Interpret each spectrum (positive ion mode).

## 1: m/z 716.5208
m/z 575.5015, intensità 999 C37H67O4+ (loss of C2H8NO4P) / m/z 577.5152, intensità 272 C37H69O4+ (loss of C2H6NO4P) / m/z 576.5053, intensità 212 / m/z 184.0726, intensità 175 / m/z 239.2347, intensità 154 C16H31O+ / m/z 133.1044, intensità 141 / m/z 266.2657, intensità 131 / m/z 578.5202, intensità 117 / m/z 264.2391, intensità 115 / m/z 599.4963, intensità 115 / m/z 157.1036, intensità 111 / m/z 603.5447, intensità 111 / m/z 339.2931, intensità 108 / m/z 173.1535, intensità 106 C10H21O2+ / m/z 169.2029, intensità 104 / m/z 259.2447, intensità 104 / m/z 277.2169, intensità 104 C18H29O2+ / m/z 85.1003, intensità 102 C6H13+ / m/z 605.5467, intensità 102 / m/z 149.1297, intensità 101 / m/z 133.0838, intensità 99 / m/z 153.1227, intensità 99 / m/z 228.1242, intensità 99 C11H18NO4+ / m/z 282.2848, intensità 99 / m/z 679.0023, intensità 99 / m/z 654.5093, intensità 97 / m/z 151.1465, intensità 95 C11H19+ / m/z 544.0612, intensità 95 / m/z 280.2697, intensità 94 / m/z 293.1433, intensità 90 / m/z 174.9578, intensità 88 / m/z 245.2224, intensità 86 / m/z 118.9677, intensità 85 / m/z 88.8637, intensità 83 / m/z 486.1470, intensità 83 / m/z 157.1908, intensità 81
ID: Ion formula C39H75NO8P+; adduct and structure open. Class: Glycerophospholipids. Observed at 700 s.

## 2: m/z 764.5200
m/z 184.0735, intensità 999 / m/z 101.0691, intensità 287 / m/z 164.0061, intensità 210 / m/z 120.9642, intensità 183 / m/z 761.4859, intensità 160 / m/z 627.5366, intensità 145 C41H71O4+ (loss of C2H4NO4P) / m/z 575.4912, intensità 143 / m/z 577.5194, intensità 136 C37H69O4+ (loss of C6H6NO4P) / m/z 764.5180, intensità 129 C43H75NO8P+ (precursor) / m/z 762.6075, intensità 114 / m/z 625.5251, intensità 104 / m/z 723.4930, intensità 104 C41H72O8P+ (loss of C2H3N) / m/z 104.0388, intensità 97 / m/z 67.9151, intensità 92 / m/z 467.3701, intensità 91 C28H51O5+ / m/z 623.4948, intensità 87 / m/z 186.0808, intensità 86 / m/z 429.3669, intensità 84 / m/z 510.3268, intensità 84 / m/z 117.0845, intensità 83 / m/z 203.1843, intensità 83 / m/z 603.5324, intensità 82 C39H71O4+ (loss of C4H4NO4P) / m/z 561.5352, intensità 81 C41H69+ / m/z 106.0743, intensità 79 / m/z 167.0609, intensità 74 / m/z 266.2266, intensità 74 / m/z 95.0874, intensità 70 / m/z 164.0275, intensità 69 / m/z 330.2645, intensità 69 C18H36NO4+ / m/z 264.2679, intensità 68 C18H34N+ / m/z 605.5452, intensità 68 / m/z 626.6334, intensità 68 / m/z 441.2781, intensità 67 / m/z 483.2845, intensità 67 C26H44O6P+ / m/z 762.5025, intensità 67 / m/z 185.0821, intensità 65
ID: Best ion formula, uncertain: C43H75NO8P+. Class: Glycerophospholipids. Observed at 783 s.

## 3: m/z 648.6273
m/z 264.2701, intensità 999 / m/z 282.2794, intensità 483 C18H36NO+ / m/z 265.2728, intensità 241 / m/z 301.9658, intensità 180 / m/z 632.6242, intensità 155 / m/z 252.2691, intensità 153 C17H34N+ / m/z 204.2143, intensità 138 / m/z 645.5732, intensità 138 / m/z 601.6104, intensità 133 / m/z 583.3887, intensità 131 / m/z 646.5341, intensità 129 / m/z 646.6291, intensità 129 / m/z 251.1882, intensità 125 / m/z 158.9979, intensità 120 / m/z 197.0739, intensità 120 / m/z 294.2812, intensità 118 / m/z 339.2625, intensità 114 / m/z 583.6240, intensità 114 / m/z 561.5685, intensità 112 / m/z 408.2034, intensità 110 / m/z 483.2804, intensità 107 / m/z 582.5872, intensità 105 / m/z 323.3008, intensità 101 / m/z 267.2072, intensità 99 / m/z 349.1794, intensità 97 / m/z 331.3421, intensità 90 / m/z 600.6064, intensità 90 C41H78NO+ (loss of CH4O2) / m/z 646.6807, intensità 88 / m/z 163.9971, intensità 86 / m/z 283.2794, intensità 84 / m/z 602.9764, intensità 80 / m/z 218.9147, intensità 77 / m/z 263.7643, intensità 77 / m/z 345.7556, intensità 75 / m/z 613.6052, intensità 73 / m/z 386.3662, intensità 71
ID: [M+H]+ of Cer 18:1;O2/24:1, C42H81NO3 (rule-based lipid annotation). Observed at 763 s.

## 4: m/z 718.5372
m/z 577.5182, intensità 999 C37H69O4+ (loss of C2H8NO4P) / m/z 575.5031, intensità 906 C37H67O4+ (loss of C2H10NO4P) / m/z 184.0734, intensità 823 / m/z 578.5201, intensità 685 C33H73NO4P+ (loss of C6H4O4) / m/z 576.5034, intensità 492 / m/z 579.5223, intensità 252 / m/z 239.2359, intensità 144 C16H31O+ / m/z 79.0546, intensità 142 C6H7+ / m/z 339.2914, intensità 137 / m/z 263.2394, intensità 125 / m/z 265.2569, intensità 116 / m/z 109.0987, intensità 114 / m/z 605.5709, intensità 114 / m/z 151.1478, intensità 103 C11H19+ / m/z 125.0082, intensità 100 / m/z 95.0865, intensità 99 C7H11+ / m/z 107.0878, intensità 99 / m/z 123.1163, intensità 98 C9H15+ / m/z 266.2429, intensità 93 / m/z 151.1122, intensità 92 C10H15O+ / m/z 120.9642, intensità 91 / m/z 137.0945, intensità 89 C9H13O+ / m/z 153.1226, intensità 89 / m/z 85.0986, intensità 88 / m/z 334.1304, intensità 88 / m/z 203.1844, intensità 85 / m/z 278.2433, intensità 85 / m/z 91.0565, intensità 84 / m/z 454.3001, intensità 82 / m/z 138.9066, intensità 79 / m/z 286.0227, intensità 79 / m/z 306.2746, intensità 79 / m/z 396.9047, intensità 79 / m/z 399.1891, intensità 79 / m/z 581.8531, intensità 78 / m/z 617.5407, intensità 78
ID: Ion formula C39H77NO8P+; adduct and structure open. Class: Glycerophospholipids. Observed at 490 s.

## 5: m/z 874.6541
m/z 184.0733, intensità 999 / m/z 689.6414, intensità 693 C45H85O4+ (loss of C3H8NO6P) / m/z 577.5161, intensità 600 C37H69O4+ / m/z 578.5176, intensità 298 / m/z 690.6270, intensità 241 / m/z 284.0002, intensità 210 / m/z 689.7501, intensità 188 / m/z 551.5229, intensità 182 / m/z 617.5237, intensità 182 C36H74O5P+ / m/z 569.2296, intensità 177 / m/z 741.5469, intensità 177 / m/z 295.8891, intensità 171 / m/z 575.5043, intensità 168 C37H67O4+ / m/z 687.6297, intensità 168 C45H83O4+ (loss of C3H10NO6P) / m/z 810.5850, intensità 166 / m/z 760.5644, intensità 160 / m/z 782.6118, intensità 160 / m/z 351.2473, intensità 157 / m/z 352.2986, intensità 157 / m/z 691.6349, intensità 154 C41H88O5P+ (loss of C7H5NO5) / m/z 603.5175, intensità 152 C35H71O7+ / m/z 323.0180, intensità 149 / m/z 731.4751, intensità 146 / m/z 211.1521, intensità 143 / m/z 727.0089, intensità 143 / m/z 749.5092, intensità 138 / m/z 763.4891, intensità 138 / m/z 281.9888, intensità 135 / m/z 328.2912, intensità 135 / m/z 504.4072, intensità 135 / m/z 652.4757, intensità 135 / m/z 673.6016, intensità 135 / m/z 804.5483, intensità 135 / m/z 551.6583, intensità 132 / m/z 139.1081, intensità 129 / m/z 724.4920, intensità 129
ID: PS 42:1, C48H92NO10P, [M+H]+; phosphatidylserine by its class-specific fragments. Only the total of carbons and double bonds is known. Observed at 532 s.

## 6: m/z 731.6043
m/z 184.0739, intensità 999 / m/z 591.5359, intensità 139 / m/z 185.0731, intensità 123 / m/z 589.5513, intensità 107 / m/z 667.5056, intensità 91 / m/z 337.2714, intensità 89 / m/z 339.2992, intensità 86 C20H39N2O2+ / m/z 332.9471, intensità 85 / m/z 273.1506, intensità 82 / m/z 674.0956, intensità 78 / m/z 322.2794, intensità 77 / m/z 308.3164, intensità 73 / m/z 257.0186, intensità 69 / m/z 362.3164, intensità 69 / m/z 97.1024, intensità 66 / m/z 331.2264, intensità 65 / m/z 508.9675, intensità 63 / m/z 592.5184, intensità 63 / m/z 686.5442, intensità 62 C39H77NO6P+ (loss of C2H7N) / m/z 425.9962, intensità 59 / m/z 590.5695, intensità 59 / m/z 124.9984, intensità 56 / m/z 334.9413, intensità 56 / m/z 505.2387, intensità 56 / m/z 398.8477, intensità 55 / m/z 668.5435, intensità 55 / m/z 285.9623, intensità 52 / m/z 397.9749, intensità 51 / m/z 186.0750, intensità 49 / m/z 620.5332, intensità 48 C35H75NO5P+ (loss of C6H9NO) / m/z 392.2888, intensità 47 C20H43NO4P+ / m/z 536.2397, intensità 47 / m/z 591.5844, intensità 47 / m/z 531.5365, intensità 45 / m/z 307.2949, intensità 44 / m/z 484.8637, intensità 44
ID: Level 3: SM 36:1;O2 | C41H83N2O6P | [M+H]+. Only the total of carbons and double bonds is known. Observed at 435 s.

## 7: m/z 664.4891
m/z 523.4733, intensità 999 C33H63O4+ (loss of C2H8NO4P) / m/z 264.2704, intensità 490 / m/z 524.4833, intensità 317 / m/z 522.5295, intensità 229 / m/z 261.1718, intensità 194 / m/z 495.2658, intensità 183 / m/z 280.2649, intensità 180 C18H34NO+ / m/z 167.1792, intensità 169 C12H23+ / m/z 281.2589, intensità 169 / m/z 89.0569, intensità 164 / m/z 112.1180, intensità 150 / m/z 408.3882, intensità 141 / m/z 127.0783, intensità 139 / m/z 137.1330, intensità 139 C10H17+ / m/z 159.0731, intensità 136 / m/z 384.3841, intensità 132 C24H50NO2+ / m/z 92.9844, intensità 130 / m/z 172.1192, intensità 130 / m/z 252.2638, intensità 130 / m/z 234.2719, intensità 123 / m/z 258.1544, intensità 123 / m/z 282.2720, intensità 123 / m/z 265.2644, intensità 120 / m/z 311.2942, intensità 120 C20H39O2+ / m/z 525.4996, intensità 116 / m/z 551.3310, intensità 116 / m/z 521.5274, intensità 113 / m/z 138.1323, intensità 111 / m/z 305.2806, intensità 111 C21H37O+ / m/z 502.4849, intensità 111 / m/z 523.5248, intensità 111 / m/z 213.1967, intensità 109 / m/z 316.1883, intensità 109 / m/z 643.5253, intensità 109 / m/z 286.2751, intensità 106 C17H36NO2+ / m/z 520.5036, intensità 106 C34H66NO2+ (loss of CH5O6P)
ID: Level 3: PE 30:0 | C35H70NO8P | [M+H]+. Observed at 566 s.

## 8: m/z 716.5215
m/z 575.4999, intensità 999 C37H67O4+ (loss of C2H8NO4P) / m/z 577.5141, intensità 860 C37H69O4+ (loss of C2H6NO4P) / m/z 578.5213, intensità 443 / m/z 576.5059, intensità 370 / m/z 95.0835, intensità 304 / m/z 184.0739, intensità 272 / m/z 574.7922, intensità 212 / m/z 573.4900, intensità 203 C37H65O4+ (loss of C2H10NO4P) / m/z 127.1476, intensità 197 C9H19+ / m/z 306.2769, intensità 186 C20H36NO+ / m/z 185.0814, intensità 148 / m/z 579.5280, intensità 145 / m/z 204.0835, intensità 137 / m/z 339.2852, intensità 137 C21H39O3+ / m/z 339.3318, intensità 137 / m/z 113.1009, intensità 133 / m/z 133.9910, intensità 133 / m/z 194.8004, intensità 133 / m/z 239.2327, intensità 133 / m/z 97.0994, intensità 128 / m/z 288.9413, intensità 128 / m/z 265.2479, intensità 124 / m/z 308.2919, intensità 124 C20H38NO+ / m/z 440.1429, intensità 124 / m/z 513.1506, intensità 122 / m/z 535.4707, intensità 122 C34H63O4+ (loss of C5H12NO4P) / m/z 109.0969, intensità 118 / m/z 120.9816, intensità 118 / m/z 579.5630, intensità 118 / m/z 447.2989, intensità 113 / m/z 313.2743, intensità 111 C19H37O3+ / m/z 338.9986, intensità 111 / m/z 454.2795, intensità 111 / m/z 531.9897, intensità 109 / m/z 603.5372, intensità 109 / m/z 161.1304, intensità 107
ID: Ion formula C39H75NO8P+; adduct and structure open. Class: Glycerophospholipids. Observed at 447 s.

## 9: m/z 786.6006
m/z 184.0732, intensità 999 / m/z 227.1287, intensità 152 C12H19O4+ / m/z 599.5015, intensità 147 / m/z 483.3836, intensità 117 / m/z 146.9802, intensità 109 / m/z 124.0859, intensità 98 / m/z 783.5690, intensità 98 / m/z 86.0987, intensità 91 / m/z 647.5346, intensità 84 C37H76O6P+ (loss of C7H9NO2) / m/z 666.4780, intensità 83 / m/z 784.5800, intensità 83 / m/z 649.5208, intensità 80 C43H69O4+ (loss of CH16NO4P) / m/z 164.0122, intensità 74 / m/z 685.5853, intensità 72 C41H82O5P+ (loss of C3H3NO3) / m/z 782.5598, intensità 72 / m/z 185.0781, intensità 71 / m/z 665.4572, intensità 70 / m/z 619.5226, intensità 68 / m/z 577.5194, intensità 66 C37H69O4+ / m/z 511.3958, intensità 65 / m/z 600.5150, intensità 65 / m/z 725.5283, intensità 65 / m/z 582.5482, intensità 64 / m/z 285.2699, intensità 62 / m/z 627.5466, intensità 62 C38H76O4P+ (loss of C6H9NO4) / m/z 285.8175, intensità 61 / m/z 511.4498, intensità 57 / m/z 542.5130, intensità 57 C33H68NO4+ / m/z 594.8710, intensità 57 / m/z 607.4943, intensità 57 / m/z 443.2385, intensità 56 / m/z 371.2431, intensità 55 / m/z 618.4841, intensità 55 C34H69NO6P+ (loss of C10H16O2) / m/z 723.4929, intensità 55 / m/z 726.5584, intensità 55 / m/z 49.9295, intensità 54
ID: Ion formula C44H85NO8P+; adduct and structure open. Class: Glycerophospholipids. Observed at 772 s.

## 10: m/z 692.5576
m/z 184.0739, intensità 999 / m/z 309.2822, intensità 210 / m/z 550.5162, intensità 206 C35H68NO3+ (loss of C3H11O4P) / m/z 690.6310, intensità 202 / m/z 552.5002, intensità 157 / m/z 529.8379, intensità 138 / m/z 688.5931, intensità 136 / m/z 137.1296, intensità 132 / m/z 212.2459, intensità 132 / m/z 577.5177, intensità 130 C37H69O4+ (loss of CH10NO3P) / m/z 186.0805, intensità 128 / m/z 690.4670, intensità 128 / m/z 225.2184, intensità 125 / m/z 221.7771, intensità 123 / m/z 495.3286, intensità 119 / m/z 570.6212, intensità 119 / m/z 95.0953, intensità 115 / m/z 264.1584, intensità 115 C15H22NO3+ / m/z 102.0775, intensità 113 / m/z 215.1372, intensità 113 / m/z 349.2540, intensità 113 C25H33O+ / m/z 692.5559, intensità 113 C38H79NO7P+ (precursor) / m/z 247.2376, intensità 111 / m/z 261.2394, intensità 111 C15H33O3+ / m/z 135.1165, intensità 108 C10H15+ / m/z 233.1720, intensità 106 C12H25O4+ / m/z 297.2385, intensità 106 / m/z 185.0813, intensità 104 / m/z 689.7014, intensità 104 / m/z 551.4934, intensità 102 / m/z 632.5247, intensità 102 / m/z 690.6832, intensità 102 / m/z 177.1180, intensità 96 / m/z 175.1351, intensità 94 / m/z 552.6170, intensità 89 / m/z 689.4279, intensità 89
ID: Level 3: PC O-30:0 | C38H78NO7P | [M+H]+. Sum composition; the individual chains are not resolved. Observed at 581 s.

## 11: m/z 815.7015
m/z 184.0717, intensità 999 / m/z 185.0774, intensità 229 / m/z 757.6245, intensità 139 C43H86N2O6P+ (loss of C4H10) / m/z 382.7333, intensità 115 / m/z 207.9988, intensità 108 C5H7NO6P+ / m/z 512.8765, intensità 106 / m/z 120.0042, intensità 103 / m/z 309.1969, intensità 103 / m/z 126.0005, intensità 101 / m/z 142.0520, intensità 99 / m/z 527.1505, intensità 99 / m/z 381.0202, intensità 97 / m/z 552.4858, intensità 96 / m/z 113.1348, intensità 94 / m/z 528.7994, intensità 92 / m/z 722.9476, intensità 91 / m/z 682.1605, intensità 89 / m/z 152.0643, intensità 86 / m/z 530.7531, intensità 86 / m/z 548.9685, intensità 86 / m/z 586.6246, intensità 84 C41H80N+ / m/z 729.4454, intensità 82 / m/z 751.5634, intensità 80 / m/z 468.2615, intensità 77 / m/z 476.9344, intensità 75 / m/z 629.8225, intensità 75 / m/z 641.2028, intensità 74 / m/z 713.7254, intensità 74 / m/z 799.0419, intensità 72 / m/z 800.6722, intensità 70 / m/z 83.9526, intensità 68 / m/z 251.9576, intensità 68 / m/z 551.5098, intensità 68 C34H67N2O3+ / m/z 251.1347, intensità 67 / m/z 653.7111, intensità 67 / m/z 84.0874, intensità 63
ID: SM 42:1;O2, C47H95N2O6P, [M+H]+; sphingomyelin by its class-specific fragments. Observed at 411 s.

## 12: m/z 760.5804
m/z 184.0725, intensità 999 / m/z 760.5795, intensità 140 C42H83NO8P+ (precursor) / m/z 399.9326, intensità 135 / m/z 86.0973, intensità 129 C5H12N+ / m/z 134.9941, intensità 127 / m/z 216.9224, intensità 121 / m/z 234.9907, intensità 121 / m/z 388.7263, intensità 119 / m/z 714.8204, intensità 119 / m/z 333.8838, intensità 115 / m/z 540.0122, intensità 115 / m/z 347.0620, intensità 109 / m/z 552.8835, intensità 107 / m/z 260.9601, intensità 105 / m/z 555.0029, intensità 105 / m/z 549.1414, intensità 101 / m/z 560.8062, intensità 101 / m/z 140.0666, intensità 93 / m/z 625.2468, intensità 93 / m/z 296.8137, intensità 89 / m/z 582.3815, intensità 87 / m/z 602.5134, intensità 83 / m/z 326.9072, intensità 81 / m/z 619.0491, intensità 77 / m/z 661.5927, intensità 77 / m/z 193.0374, intensità 75 / m/z 203.0317, intensità 75 / m/z 449.1262, intensità 73 / m/z 244.9581, intensità 71 / m/z 601.7670, intensità 71 / m/z 634.0306, intensità 69 / m/z 445.0408, intensità 67 / m/z 584.8691, intensità 67 / m/z 185.0794, intensità 65 / m/z 550.6703, intensità 65 / m/z 592.7026, intensità 65
ID: Fragments are those of a phosphatidylcholine. Mass fits PC 34:1, C42H82NO8P, as [M+H]+. Observed at 356 s.

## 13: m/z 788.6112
m/z 184.0727, intensità 999 / m/z 185.0742, intensità 173 / m/z 786.6013, intensità 152 / m/z 605.5511, intensità 145 C39H73O4+ (loss of C5H14NO4P) / m/z 786.5006, intensità 93 / m/z 788.5994, intensità 87 / m/z 124.9954, intensità 69 / m/z 125.0895, intensità 66 / m/z 784.5714, intensità 65 / m/z 121.0998, intensità 65 C9H13+ / m/z 414.9663, intensità 58 / m/z 87.0034, intensità 56 / m/z 286.9413, intensità 56 / m/z 725.5098, intensità 56 / m/z 747.4652, intensità 56 / m/z 72.9766, intensità 56 / m/z 605.6199, intensità 54 C41H81O2+ (loss of C3H6NO6P) / m/z 673.4813, intensità 54 C37H70O8P+ (loss of C7H17N) / m/z 729.4897, intensità 52 / m/z 109.1012, intensità 51 C8H13+ / m/z 554.3749, intensità 51 C27H57NO8P+ / m/z 747.5009, intensità 51 / m/z 164.0073, intensità 50 / m/z 504.4078, intensità 50 / m/z 748.5253, intensità 50 / m/z 604.5428, intensità 49 / m/z 105.0633, intensità 48 / m/z 489.2593, intensità 47 / m/z 385.2534, intensità 46 C28H33O+ / m/z 726.6030, intensità 46 / m/z 124.0821, intensità 45 / m/z 167.9820, intensità 45 / m/z 627.5346, intensità 45 C41H71O4+ (loss of C3H16NO4P) / m/z 655.4248, intensità 45 / m/z 112.8770, intensità 44 / m/z 120.9643, intensità 44
ID: PC 36:1, C44H86NO8P, [M+H]+; phosphatidylcholine by its class-specific fragments. Sum composition; the individual chains are not resolved. Observed at 713 s.

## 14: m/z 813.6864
m/z 184.0726, intensità 999 / m/z 185.0785, intensità 277 / m/z 86.0953, intensità 200 C5H12N+ / m/z 811.6120, intensità 181 / m/z 578.0190, intensità 157 / m/z 552.5045, intensità 141 / m/z 149.9635, intensità 136 / m/z 757.5588, intensità 136 / m/z 463.9356, intensità 134 / m/z 805.7594, intensità 134 / m/z 705.4491, intensità 131 / m/z 438.7432, intensità 126 / m/z 628.5610, intensità 124 / m/z 813.6839, intensità 124 C47H94N2O6P+ (precursor) / m/z 207.9960, intensità 122 / m/z 359.9516, intensità 119 / m/z 302.0487, intensità 117 / m/z 485.7570, intensità 117 / m/z 496.8469, intensità 117 / m/z 63.9750, intensità 114 / m/z 684.7172, intensità 114 / m/z 616.8496, intensità 112 / m/z 471.0358, intensità 110 / m/z 583.8690, intensità 107 / m/z 430.9132, intensità 105 / m/z 581.8630, intensità 105 / m/z 464.1754, intensità 102 / m/z 755.9293, intensità 100 / m/z 684.9721, intensità 98 / m/z 519.8870, intensità 95 / m/z 769.5109, intensità 95 / m/z 754.5407, intensità 93 / m/z 781.3788, intensità 91 / m/z 277.2131, intensità 88 / m/z 428.2805, intensità 88 / m/z 255.1228, intensità 86
ID: [M+H]+ of SM 42:2;O2, C47H93N2O6P (rule-based lipid annotation). Only the total of carbons and double bonds is known. Observed at 401 s.

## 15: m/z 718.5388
m/z 184.0728, intensità 999 / m/z 577.5195, intensità 565 C37H69O4+ (loss of C2H8NO4P) / m/z 578.5210, intensità 279 / m/z 185.0770, intensità 130 / m/z 579.5247, intensità 104 / m/z 109.0998, intensità 87 C8H13+ / m/z 203.1291, intensità 81 / m/z 576.5024, intensità 80 / m/z 87.0423, intensità 78 / m/z 95.0869, intensità 75 / m/z 575.5027, intensità 72 C37H67O4+ (loss of C2H10NO4P) / m/z 265.2530, intensità 60 C18H33O+ / m/z 123.1163, intensità 59 C9H15+ / m/z 308.2990, intensità 53 / m/z 314.2791, intensità 47 / m/z 117.0932, intensità 44 / m/z 97.0985, intensità 42 / m/z 239.2395, intensità 40 / m/z 111.1120, intensità 39 / m/z 339.2885, intensità 38 / m/z 440.2937, intensità 35 / m/z 149.1298, intensità 34 / m/z 118.0870, intensità 34 / m/z 139.1083, intensità 34 / m/z 133.1022, intensità 33 / m/z 125.0007, intensità 32 / m/z 138.1347, intensità 32 / m/z 379.2453, intensità 31 / m/z 267.3048, intensità 31
ID: Ion formula C39H77NO8P+; adduct and structure open. Class: Glycerophospholipids. Observed at 598 s.

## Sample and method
Acquired on: maXis
Sample: run type: blank
Data set: 3D WinCF Tubes
Keywords: cystic fibrosis
